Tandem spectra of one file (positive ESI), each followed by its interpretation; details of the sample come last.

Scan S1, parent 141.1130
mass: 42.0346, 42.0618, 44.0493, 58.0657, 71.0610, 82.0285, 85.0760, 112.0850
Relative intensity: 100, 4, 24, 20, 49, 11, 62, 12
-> Putatively Methenamine (C6H12N4, [M+H]+): C1N2CN3CN1CN(C2)C3. (Organoheterocyclic compounds / Triazinanes). It comes off at 6095 s.
Peaks:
- 85.0760: C4H9N2+ (C2H4N2 lost)
- 71.0610: C3H7N2+ (C3H6N2 lost)
- 58.0657: C3H8N+ (C3H5N3 lost)
- 44.0493: C2H6N+ (C4H7N3 lost)
- 42.0346: C2H4N+ (C4H9N3 lost)

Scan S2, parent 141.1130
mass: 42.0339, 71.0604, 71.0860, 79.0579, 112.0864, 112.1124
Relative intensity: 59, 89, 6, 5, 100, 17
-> Ion formula C6H13N4+; adduct and structure open. Confidence 1.00. It comes off at 6062 s.
Peaks:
- 112.0864: C5H10N3+ (CH3N lost)
- 71.0604: C3H7N2+ (C3H6N2 lost)
- 42.0339: C2H4N+ (C4H9N3 lost)

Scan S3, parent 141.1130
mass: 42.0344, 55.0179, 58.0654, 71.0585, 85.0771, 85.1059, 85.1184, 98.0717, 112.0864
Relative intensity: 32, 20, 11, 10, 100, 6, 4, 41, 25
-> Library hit: Methenamine; C6H12N4; [M+H]+; N12CN3CN(C1)CN(C2)C3. Stereochemistry is not determined. Compound class: Organoheterocyclic compounds > Triazinanes. It comes off at 6064 s.
Peaks:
- 112.0864: C5H10N3+ (CH3N lost)
- 98.0717: C4H8N3+ (C2H5N lost)
- 85.0771: C4H9N2+ (C2H4N2 lost)
- 58.0654: C3H8N+ (C3H5N3 lost)
- 42.0344: C2H4N+ (C4H9N3 lost)

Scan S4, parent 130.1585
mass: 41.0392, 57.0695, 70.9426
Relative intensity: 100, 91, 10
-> Ion formula C8H20N+; adduct and structure open. Likely class: Organonitrogen compounds. Confidence 0.99. It comes off at 6050 s.
Peaks:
- 57.0695: C4H9+ (C4H11N lost)
- 41.0392: C3H5+ (C5H15N lost)

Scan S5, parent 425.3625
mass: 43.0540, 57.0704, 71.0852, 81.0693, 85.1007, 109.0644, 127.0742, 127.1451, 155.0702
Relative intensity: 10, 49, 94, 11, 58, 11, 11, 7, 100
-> Neutral formula C26H48O4 ([M+H]+); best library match DINCH, SMILES CC(C)CCCCCCOC(=O)C1CCCCC1C(=O)OCCCCCCC(C)C. It comes off at 6065 s.
Peaks:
- 155.0702: C8H11O3+
- 109.0644: C7H9O+
- 85.1007: C6H13+
- 81.0693: C6H9+
- 71.0852: C5H11+
- 57.0704: C4H9+

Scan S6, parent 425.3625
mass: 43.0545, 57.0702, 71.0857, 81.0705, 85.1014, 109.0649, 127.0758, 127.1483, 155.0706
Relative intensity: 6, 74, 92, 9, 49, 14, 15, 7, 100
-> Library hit: DINCH; C26H48O4; [M+H]+; CC(C)CCCCCCOC(=O)C1CCCCC1C(=O)OCCCCCCC(C)C. No standard was run, so an isomer is possible. It comes off at 6066 s.
Peaks:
- 155.0706: C8H11O3+
- 127.1483: C9H19+
- 127.0758: C7H11O2+
- 109.0649: C7H9O+
- 85.1014: C6H13+
- 81.0705: C6H9+
- 71.0857: C5H11+
- 57.0702: C4H9+

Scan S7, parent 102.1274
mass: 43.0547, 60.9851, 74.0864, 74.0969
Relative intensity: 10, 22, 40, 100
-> Likely formula C6H15N ([M+H]+, ion C6H16N+). Likely class: Organonitrogen compounds. Confidence 0.96. It comes off at 6058 s.
Peaks:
- 74.0969: C4H12N+ (C2H4 lost)
- 43.0547: C3H7+ (C3H9N lost)
Structure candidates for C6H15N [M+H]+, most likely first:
- 30% Triethylamine, CCN(CC)CC
- 6% hexylamine, CCCCCCN
- 64% none of these

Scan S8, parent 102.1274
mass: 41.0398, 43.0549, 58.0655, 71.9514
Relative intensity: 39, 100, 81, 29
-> Ion formula C6H16N+; adduct and structure open. Likely class: Organonitrogen compounds. Confidence 1.00. It comes off at 6090 s.
Peaks:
- 58.0655: C3H8N+ (C3H8 lost)
- 43.0549: C3H7+ (C3H9N lost)

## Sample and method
Species: Homo sapiens
Acquired on: 6545 Q-TOF LC/MS
This injection: blank or medium control
Dataset: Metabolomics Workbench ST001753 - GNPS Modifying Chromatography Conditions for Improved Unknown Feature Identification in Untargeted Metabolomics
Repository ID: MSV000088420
